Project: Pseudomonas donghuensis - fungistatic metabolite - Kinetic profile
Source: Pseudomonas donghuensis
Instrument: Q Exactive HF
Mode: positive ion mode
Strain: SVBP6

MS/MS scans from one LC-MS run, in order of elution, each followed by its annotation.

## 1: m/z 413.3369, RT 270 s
396.3154  6.3
377.3201  7.8
222.0854  6.4
222.0628  17.1
133.0646  11.6 "C9H9O+"
116.0707  11.6 "C5H10NO2+"
115.0868  100.0 "C5H11N2O+"
79.1024  5.9
70.0657  38.8 "C4H8N+"
54.9246  5.5
Assignment: Likely formula C23H44N2O4 ([M+H]+, ion C23H45N2O4+).

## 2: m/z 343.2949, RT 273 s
303.3126  5.4
175.1862  4.2
116.0710  21.1 "C5H10NO2+"
115.0864  15.0 "C5H11N2O+"
95.0856  5.0 "C7H11+"
70.0657  100.0 "C4H8N+"
55.9588  4.5
Assignment: Ion formula C19H39N2O3+; adduct and structure open.

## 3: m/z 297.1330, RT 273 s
283.0304  11.5
266.9996  5.4
133.0648  100.0 "C9H9O+"
107.0859  4.5 "C8H11+"
91.0575  3.3
83.0493  3.1
81.0702  3.1
69.0339  4.0
67.0546  3.2
Assignment: Likely formula C15H20O6 ([M+H]+, ion C15H21O6+). Class: Benzene and substituted derivatives.

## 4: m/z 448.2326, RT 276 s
303.3236  7.7
297.1317  9.0
151.0749  7.7 "C9H11O2+"
133.0648  100.0 "C9H9O+"
Assignment: Likely formula C24H30O7 ([M+NH4]+, ion C24H34NO7+).

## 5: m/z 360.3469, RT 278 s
360.3469  100.0 "precursor"
342.3366  5.7 "C21H44NO2+ loss of H2O"
298.3102  60.5 "C19H40NO+ loss of C2H6O2"
223.1904  2.8
102.0916  11.9 "C5H12NO+"
88.0761  21.6 "C4H10NO+"
71.0860  2.6 "C5H11+"
70.0657  9.9 "C4H8N+"
57.0705  4.9 "C4H9+"
Assignment: Likely formula C21H45NO3 ([M+H]+, ion C21H46NO3+).
Chance of each structure for C21H45NO3 [M+H]+: CCCCCCCCCCCCCCCN(CCO)CCOCCO (in silico) 0.22; not listed 0.78

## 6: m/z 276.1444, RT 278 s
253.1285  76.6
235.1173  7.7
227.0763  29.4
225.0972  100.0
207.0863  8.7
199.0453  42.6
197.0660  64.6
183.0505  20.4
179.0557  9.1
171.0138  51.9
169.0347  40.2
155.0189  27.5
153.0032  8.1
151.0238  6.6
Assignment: Unassigned.

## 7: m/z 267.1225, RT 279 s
223.1935  8.3
159.0794  4.8
149.0705  11.2
133.0641  4.2 "C9H9O+"
132.1730  3.8
121.0648  4.3 "C8H9O+"
110.9121  3.6
107.0493  100.0 "C7H7O+"
101.0599  5.5 "C5H9O2+"
83.0494  16.3 "C5H7O+"
71.0494  9.8 "C4H7O+"
61.9040  3.9
Assignment: Ion formula C14H19O5+; adduct and structure open.

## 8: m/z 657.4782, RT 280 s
271.7392  5.2
265.1758  5.1
255.0870  6.5 "C12H15O6+"
220.0009  16.3
117.0913  10.9 "C6H13O2+"
105.1269  4.9
85.9308  4.8
74.0968  11.0
59.0498  100.0 "C3H7O+"
Assignment: PPG (11), CC(O)COC(C)COC(C)COC(C)COC(C)COC(C)COC(C)COC(C)COC(C)COC(C)COC(C)CO; C33H68O12, [M+H]+. No standard was run. Class: Organooxygen compounds.
Chance of each structure for C33H68O12 [M+H]+: PPG (11), CC(O)COC(C)COC(C)COC(C)COC(C)COC(C)COC(C)COC(C)COC(C)COC(C)COC(C)CO 0.93; not listed 0.07

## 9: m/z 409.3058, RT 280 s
409.3055  100.0 "precursor"
381.3098  13.3
363.3000  13.1 "C22H39N2O2+ loss of CH2O2"
219.9725  13.0
200.1279  29.8 "C10H18NO3+"
182.1902  78.0 "C12H24N+"
182.1175  33.8 "C10H16NO2+"
164.1066  9.1 "C10H14NO+"
154.1229  12.4 "C9H16NO+"
154.0858  9.2 "C8H12NO2+"
136.1118  9.5 "C9H14N+"
98.0604  17.7 "C5H8NO+"
83.0494  12.8 "C5H7O+"
74.0605  14.6 "C3H8NO+"
Assignment: Ion formula C23H41N2O4+; adduct and structure open.

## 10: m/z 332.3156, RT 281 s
332.3155  100.0 "precursor"
314.3049  4.3 "C19H40NO2+ loss of H2O"
284.2945  62.6 "C18H38NO+ loss of CH4O2"
220.7794  4.3
220.0332  4.3
122.0812  15.5 "C4H12NO3+"
118.0863  8.8 "C5H12NO2+"
88.0761  25.9 "C4H10NO+"
86.0604  3.6 "C4H8NO+"
74.0605  15.1 "C3H8NO+"
71.0858  5.7 "C5H11+"
58.0657  9.8 "C3H8N+"
57.0704  8.2 "C4H9+"
56.0501  11.3 "C3H6N+"
Assignment: Ion formula C19H42NO3+; adduct and structure open.

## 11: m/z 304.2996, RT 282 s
304.2993  100.0 "precursor"
222.7937  6.6
212.2372  47.7 "C14H30N+ loss of C7H8"
91.0546  96.8 "C7H7+"
58.0657  47.0 "C3H8N+"
Assignment: Benzododecinium, CCCCCCCCCCCC[N+](C)(C)Cc1ccccc1 or a close isomer (C21H38N, [M]+).
Chance of each structure for C21H38N [M]+: Benzododecinium, CCCCCCCCCCCC[N+](C)(C)Cc1ccccc1 0.97; not listed 0.03

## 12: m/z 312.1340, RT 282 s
312.1335  14.2 "precursor"
266.1283  100.0 "C16H16N3O+ loss of CH2O2"
248.1180  13.3 "C16H14N3+ loss of CH2O2 + H2O"
213.0656  31.2 "C12H9N2O2+ loss of C5H9NO"
185.0707  46.0 "C11H9N2O+"
Assignment: Likely formula C17H17N3O3 ([M+H]+, ion C17H18N3O3+).
Chance of each structure for C17H17N3O3 [M+H]+: CC(C)C(NC(=O)c1cc2c(cn1)[nH]c1ccccc12)C(=O)O 0.31; CC(C)C(NC(=O)c1nccc2c1[nH]c1ccccc12)C(=O)O (in silico) 0.09; not listed 0.60

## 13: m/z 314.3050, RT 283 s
314.3049  33.2 "precursor"
296.2944  100.0 "C19H38NO+ loss of H2O"
118.0864  4.1 "C5H12NO2+"
100.0760  22.1 "C5H10NO+"
86.0605  15.2 "C4H8NO+"
71.0860  3.1
57.0705  5.3 "C4H9+"
Assignment: Likely formula C19H39NO2 ([M+H]+, ion C19H40NO2+).

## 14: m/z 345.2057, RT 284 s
345.2059  13.6 "precursor"
303.3329  5.8
285.1843  7.0 "C19H25O2+ loss of C2H4O2"
227.1428  6.3 "C16H19O+"
223.1897  8.3
215.1074  6.3 "C14H15O2+"
209.1188  5.2
203.1063  100.0 "C13H15O2+"
171.0805  14.0 "C12H11O+"
149.1147  4.5
148.1116  6.7
105.0706  4.9 "C8H9+"
59.0496  4.5 "C3H7O+"
51.9558  4.2
Assignment: Likely formula C21H28O4 ([M+H]+, ion C21H29O4+).
Chance of each structure for C21H28O4 [M+H]+: Methyl 15-hydroxy-7-oxodehydroabietate, COC(=O)C1(C)CCCC2(C)c3ccc(C(C)(C)O)cc3C(=O)CC12 0.38; COC(=O)C1(C)CCCC2(C)c3cc(OC)c(C(C)=O)cc3CCC12 0.27; COC(=O)C1(C)CCCC2(C)c3cc(O)c(C(C)C)cc3C(=O)CC12 0.05; not listed 0.30

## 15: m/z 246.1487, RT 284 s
246.1507  4.5 "precursor"
204.1018  12.3 "C12H14NO2+ loss of C3H6"
186.0911  15.6 "C12H12NO+ loss of C3H8O"
158.0964  4.9 "C11H12N+ loss of C4H8O2"
146.0599  16.2 "C9H8NO+"
111.0442  100.0 "C6H7O2+"
94.0655  26.1 "C6H8N+"
Assignment: Likely formula C15H19NO2 ([M+H]+, ion C15H20NO2+).

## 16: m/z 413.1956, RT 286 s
303.3292  9.4
276.1297  3.4
135.0804  7.6 "C9H11O+"
133.0649  100.0 "C9H9O+"
129.0546  11.2 "C6H9O3+"
119.0855  10.4 "C9H11+"
111.0444  8.4 "C6H7O2+"
107.9877  3.4
107.0858  7.5 "C8H11+"
85.0290  5.0 "C4H5O2+"
83.0495  8.8 "C5H7O+"
69.0339  6.4 "C4H5O+"
55.0549  4.3 "C4H7+"
52.9776  3.2
Assignment: Tentative composition C24H29O6+.

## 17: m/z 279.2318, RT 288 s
279.2305  28.0 "precursor"
133.0647  41.0 "C9H9O+"
129.0546  17.3
121.1015  21.5 "C9H13+"
109.1014  28.0 "C8H13+"
107.0856  19.4 "C8H11+"
99.0806  18.5 "C6H11O+"
95.0859  72.0 "C7H11+"
93.0703  24.9 "C7H9+"
83.0497  22.7 "C5H7O+"
81.0703  100.0 "C6H9+"
71.0862  28.4 "C5H11+"
69.0341  40.8 "C4H5O+"
67.0548  58.7 "C5H7+"
Assignment: Ion formula C18H31O2+; adduct and structure open.

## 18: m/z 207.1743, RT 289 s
207.1741  81.1 "precursor"
189.1635  100.0 "C14H21+ loss of H2O"
163.1480  20.0 "C12H19+ loss of C2H4O"
147.1167  30.2 "C11H15+ loss of C3H8O"
133.1012  49.2 "C10H13+ loss of C4H10O"
123.1169  21.7 "C9H15+ loss of C5H8O"
121.1012  22.4 "C9H13+ loss of C5H10O"
119.0855  34.9 "C9H11+ loss of C5H12O"
109.1014  36.5 "C8H13+ loss of C6H10O"
107.0857  27.9 "C8H11+"
95.0859  41.3 "C7H11+"
93.0703  21.8 "C7H9+"
81.0703  37.8 "C6H9+"
67.0548  26.5 "C5H7+"
Assignment: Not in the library, but it fragments like b-Caryophyllene oxide (C=C1CCC2OC2(C)CCC2C1CC2(C)C) offset by -14.0157 = -CH2. Ion C14H23O+, neutral C14H22O. Reads as one CH2 fewer (demethylated form or lower homolog). The formula is firmer than the structure.

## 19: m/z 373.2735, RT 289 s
373.2732  100.0 "precursor"
355.2607  10.2
220.0394  16.7
177.1277  8.9 "C12H17O+"
175.1117  8.6 "C12H15O+"
159.1168  17.0 "C12H15+"
145.1007  8.1 "C11H13+"
135.1163  9.0 "C10H15+"
133.1004  7.0 "C10H13+"
123.0804  9.0 "C8H11O+"
121.1013  8.4 "C9H13+"
95.0857  15.4 "C7H11+"
93.0701  8.0 "C7H9+"
81.0703  9.2 "C6H9+"
Assignment: Ion formula C24H37O3+; adduct and structure open.
Chance of each structure: CC(CCC(=O)O)C1CCC2C3CC(=O)C4CC(O)CCC4(C)C3CCC12C as [M+H-H2O]+ 0.18; CC(CCC(=O)O)C1CCC2C3=CC(=O)C4CCCCC4(C)C3CCC21C as [M+H]+ (in silico) 0.05; not listed 0.77

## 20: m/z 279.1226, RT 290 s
279.1223  13.6 "precursor"
133.0647  100.0 "C9H9O+"
129.0545  43.5 "C6H9O3+"
111.0445  17.2 "C6H7O2+"
109.1012  8.0 "C8H13+"
99.0438  12.7 "C5H7O2+"
95.0859  17.9 "C7H11+"
85.0285  7.1 "C4H5O2+"
83.0497  37.3 "C5H7O+"
81.0702  14.8 "C6H9+"
81.0338  12.7 "C5H5O+"
69.0341  72.9 "C4H5O+"
67.0547  15.0 "C5H7+"
55.0548  8.7 "C4H7+"
Assignment: Ion formula C15H19O5+; adduct and structure open.

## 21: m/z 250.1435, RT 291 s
250.1439  100.0 "precursor"
229.0001  10.1
180.0654  48.4 "C9H10NO3+ loss of C5H10"
162.0557  12.4 "C9H8NO2+ loss of C5H12O"
140.9286  6.4
136.0756  82.2 "C8H10NO+"
134.9203  5.9
99.1319  6.7
95.0493  12.8 "C6H7O+"
84.0446  16.7 "C4H6NO+"
81.0702  35.1 "C6H9+"
79.0546  7.6 "C6H7+"
71.0860  12.9 "C5H11+"
53.0028  6.8 "C3HO+"
Assignment: Ion formula C14H20NO3+; adduct and structure open.

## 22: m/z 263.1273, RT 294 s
263.1281  44.0 "precursor"
135.0802  28.6 "C9H11O+"
133.0644  17.6 "C9H9O+"
129.0545  27.8 "C6H9O3+"
119.0855  17.4 "C9H11+"
113.0598  10.0 "C6H9O2+"
111.0443  33.6 "C6H7O2+"
107.0854  13.0 "C8H11+"
85.0287  63.2 "C4H5O2+"
83.0496  95.7 "C5H7O+"
71.0496  16.6 "C4H7O+"
69.0341  100.0 "C4H5O+"
57.0341  13.6 "C3H5O+"
55.0548  29.0 "C4H7+"
Assignment: Ion formula C15H19O4+; adduct and structure open.

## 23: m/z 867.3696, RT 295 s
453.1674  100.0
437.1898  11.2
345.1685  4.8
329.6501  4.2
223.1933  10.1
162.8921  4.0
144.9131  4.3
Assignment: No annotation.

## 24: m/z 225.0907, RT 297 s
225.0903  18.2 "precursor"
197.0959  100.0 "C14H13O+ loss of CO"
165.0697  35.9 "C13H9+ loss of C2H4O2"
105.0337  53.9 "C7H5O+"
Assignment: Ion formula C15H13O2+; adduct and structure open.

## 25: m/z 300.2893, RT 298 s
300.2892  100.0 "precursor"
104.0708  36.2 "C4H10NO2+"
85.1016  4.5 "C6H13+"
71.0861  9.6 "C5H11+"
58.0657  35.8 "C3H8N+"
57.0705  13.6 "C4H9+"
Assignment: Ion formula C18H38NO2+; adduct and structure open.
Chance of each structure: laurcetium, CCCCCCCCCCCC[N+](C)(C)CC(=O)OCC as [M]+ 0.06; carboxymethyl-dimethyl-tetradecylazanium, CCCCCCCCCCCCCC[N+](C)(C)CC(=O)O as [M+H]+ 0.04; not listed 0.90

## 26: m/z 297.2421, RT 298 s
283.0300  69.2
279.2311  18.5 "C18H31O2+ loss of H2O"
266.9980  23.9
133.0649  100.0 "C9H9O+"
121.1011  16.2 "C9H13+"
109.1017  25.3 "C8H13+"
107.0854  17.7 "C8H11+"
97.1011  20.2 "C7H13+"
95.0858  48.8 "C7H11+"
91.0576  25.2
83.0857  16.9 "C6H11+"
81.0702  48.6 "C6H9+"
69.0704  24.0 "C5H9+"
67.0547  25.4 "C5H7+"
Assignment: Ion formula C18H33O3+; adduct and structure open.

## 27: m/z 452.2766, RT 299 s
311.2576  100.0 "C19H35O3+"
303.3327  12.5
135.1166  10.1 "C10H15+"
121.1012  7.7 "C9H13+"
97.1017  11.5 "C7H13+"
97.0645  6.3 "C6H9O+"
95.0856  16.4 "C7H11+"
93.0704  6.9 "C7H9+"
83.0858  17.0 "C6H11+"
81.0701  15.9 "C6H9+"
69.0703  23.8 "C5H9+"
67.0545  14.4 "C5H7+"
57.0703  10.0 "C4H9+"
55.0546  6.7 "C4H7+"
Assignment: [M+H]+ of LPE 16:1, C21H42NO7P (rule-based lipid annotation).

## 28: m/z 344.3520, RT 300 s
344.3519  100.0 "precursor"
223.1966  14.9
106.0866  45.2
104.1414  5.3
88.0760  30.6
85.1014  5.2 "C6H13+"
71.0860  10.6 "C5H11+"
70.0658  17.1
59.0263  4.8
57.0705  9.0 "C4H9+"
Assignment: Ion formula C21H46NO2+; adduct and structure open.

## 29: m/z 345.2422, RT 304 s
345.2406  30.5 "precursor"
303.3339  6.0
299.2350  7.7
281.2267  6.5 "C21H29+ loss of CH2O2 + H2O"
271.2034  17.0
253.1949  6.6 "C19H25+ loss of C3H8O3"
219.9311  28.0
123.0805  6.5 "C8H11O+"
121.1004  6.9 "C9H13+"
109.0650  98.4 "C7H9O+"
97.0652  100.0 "C6H9O+"
96.1314  5.2
79.0547  6.1 "C6H7+"
71.0860  6.6 "C5H11+"
Assignment: Ion formula C22H33O3+; adduct and structure open. Class: Steroids and steroid derivatives.

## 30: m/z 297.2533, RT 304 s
283.0304  6.2
279.2430  3.1
115.0867  100.0 "C5H11N2O+"
70.0656  27.5 "C4H8N+"
Assignment: Ion formula C17H33N2O2+; adduct and structure open.

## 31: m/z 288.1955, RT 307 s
260.2013  25.6 "C17H26NO+ loss of CO"
242.1904  78.1 "C17H24N+ loss of CH2O2"
221.1431  16.1
214.1587  22.0 "C15H20N+ loss of C3H6O2"
200.1429  18.3 "C14H18N+ loss of C4H8O2"
185.1532  11.4 "C11H21O2+"
167.1430  100.0 "C11H19O+"
125.0962  9.8 "C8H13O+"
122.0597  6.8 "C7H8NO+"
106.0864  13.2 "C4H12NO2+"
104.0496  10.3 "C7H6N+"
69.0703  9.6 "C5H9+"
57.0704  7.6 "C4H9+"
57.0341  16.7 "C3H5O+"
Assignment: Ion formula C18H26NO2+; adduct and structure open.

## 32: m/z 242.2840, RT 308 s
242.2838  84.9 "precursor"
223.2041  4.0
214.1588  14.8
200.1432  12.6
184.1123  4.4
172.1120  4.4
85.1017  40.2 "C6H13+"
71.0861  69.4 "C5H11+"
69.0703  3.7
57.0705  100.0 "C4H9+"
Assignment: Ion formula C16H36N+; adduct and structure open.

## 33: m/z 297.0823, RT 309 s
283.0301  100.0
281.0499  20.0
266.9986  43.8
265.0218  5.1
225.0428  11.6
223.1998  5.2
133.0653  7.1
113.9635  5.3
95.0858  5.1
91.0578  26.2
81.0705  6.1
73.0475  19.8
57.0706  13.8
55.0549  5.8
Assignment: No annotation.
